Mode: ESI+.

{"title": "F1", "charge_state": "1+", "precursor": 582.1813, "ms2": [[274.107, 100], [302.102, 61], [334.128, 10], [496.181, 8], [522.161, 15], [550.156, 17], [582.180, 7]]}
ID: Ion formula probably C26H32NO14+. Estimated probability 0.61. Elutes at 342 s.
Peak formulas, by exact mass: m/z 274.107 C15H16NO4+ | m/z 302.102 C16H16NO5+ | m/z 334.128 C17H20NO6+ | m/z 496.181 C23H30NO11+ (loss of C3H2O3) | m/z 522.161 C24H28NO12+ (loss of C2H4O2) | m/z 550.156 C25H28NO13+ (loss of CH4O) | m/z 582.180 precursor

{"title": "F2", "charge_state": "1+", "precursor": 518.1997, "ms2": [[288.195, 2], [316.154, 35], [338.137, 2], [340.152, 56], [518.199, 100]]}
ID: Likely formula C24H33NO10 ([M+Na]+, ion C24H33NNaO10+). Estimated probability 0.97. Elutes at 343 s.
Peak formulas, by exact mass: m/z 288.195 C18H26NO2+ | m/z 316.154 C18H22NO4+ | m/z 338.137 C18H21NNaO4+ (loss of C6H12O6) | m/z 340.152 C18H23NNaO4+ (loss of C6H10O6) | m/z 518.199 precursor

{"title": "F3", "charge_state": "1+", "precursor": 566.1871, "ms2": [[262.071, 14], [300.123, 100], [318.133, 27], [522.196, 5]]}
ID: Ion formula probably C26H32NO13+. Estimated probability 0.84. Elutes at 347 s.
Peak formulas, by exact mass: m/z 262.071 C13H12NO5+ | m/z 300.123 C17H18NO4+ | m/z 318.133 C17H20NO5+ | m/z 522.196 C25H32NO11+ (loss of CO2)

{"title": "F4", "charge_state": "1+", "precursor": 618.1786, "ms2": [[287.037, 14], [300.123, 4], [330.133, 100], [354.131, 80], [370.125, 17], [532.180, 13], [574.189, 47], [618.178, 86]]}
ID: Likely formula C27H33NO14 ([M+Na]+, ion C27H33NNaO14+). Estimated probability 0.93. Elutes at 350 s.
Peak formulas, by exact mass: m/z 287.037 C9H12NaO9+ | m/z 300.123 C17H18NO4+ | m/z 330.133 C18H20NO5+ | m/z 354.131 C18H21NNaO5+ | m/z 370.125 C18H21NNaO6+ | m/z 532.180 C24H31NNaO11+ (loss of C3H2O3) | m/z 574.189 C26H33NNaO12+ (loss of CO2) | m/z 618.178 precursor

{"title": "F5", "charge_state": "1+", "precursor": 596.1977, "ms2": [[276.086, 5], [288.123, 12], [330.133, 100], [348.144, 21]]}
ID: Composition C27H34NO14+; not identified further. Likely class: Quinolines and derivatives. Estimated probability 0.91. Elutes at 352 s.
Peak formulas, by exact mass: m/z 276.086 C14H14NO5+ | m/z 288.123 C16H18NO4+ | m/z 330.133 C18H20NO5+ | m/z 348.144 C18H22NO6+

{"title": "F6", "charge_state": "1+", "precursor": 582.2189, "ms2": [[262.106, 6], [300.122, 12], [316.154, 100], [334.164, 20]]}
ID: Likely formula C27H35NO13 ([M+H]+, ion C27H36NO13+). Likely class: Quinolines and derivatives. Estimated probability 0.97. Elutes at 353 s.
Peak formulas, by exact mass: m/z 262.106 C14H16NO4+ | m/z 300.122 C17H18NO4+ | m/z 316.154 C18H22NO4+ | m/z 334.164 C18H24NO5+

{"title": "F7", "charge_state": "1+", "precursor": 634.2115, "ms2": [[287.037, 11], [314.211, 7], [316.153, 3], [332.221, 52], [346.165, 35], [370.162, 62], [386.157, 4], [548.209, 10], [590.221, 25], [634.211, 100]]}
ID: Likely formula C28H37NO14 ([M+Na]+, ion C28H37NNaO14+). Estimated probability 0.94. Elutes at 353 s.
Peak formulas, by exact mass: m/z 287.037 C9H12NaO9+ | m/z 332.221 C20H30NO3+ | m/z 346.165 C19H24NO5+ | m/z 370.162 C19H25NNaO5+ | m/z 386.157 C19H25NNaO6+ | m/z 548.209 C25H35NNaO11+ (loss of C3H2O3) | m/z 590.221 C27H37NNaO12+ (loss of CO2) | m/z 634.211 precursor

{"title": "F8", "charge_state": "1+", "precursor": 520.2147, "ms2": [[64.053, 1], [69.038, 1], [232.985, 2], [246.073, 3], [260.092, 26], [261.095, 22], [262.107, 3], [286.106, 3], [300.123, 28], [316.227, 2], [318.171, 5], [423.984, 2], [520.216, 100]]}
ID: Composition C24H35NNaO10+; not identified further. This ion alone may not settle the call. Estimated probability 0.98. Elutes at 355 s.
Peak formulas, by exact mass: m/z 246.073 C11H13NNaO4+ | m/z 260.092 C14H14NO4+ | m/z 261.095 C9H18NaO7+ | m/z 262.107 C14H16NO4+ | m/z 300.123 C17H18NO4+ | m/z 316.227 C20H30NO2+ | m/z 318.171 C18H24NO4+ | m/z 520.216 precursor

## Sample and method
Organism: Ptelea trifoliata
Mass spectrometer: Orbitrap Fusion
Study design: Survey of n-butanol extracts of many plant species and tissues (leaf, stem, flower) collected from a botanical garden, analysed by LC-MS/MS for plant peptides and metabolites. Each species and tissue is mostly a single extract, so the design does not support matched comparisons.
Material: flower
Setting: botanical garden, adult live plants
Data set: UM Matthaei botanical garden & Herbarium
Keywords: Plant peptides
Repository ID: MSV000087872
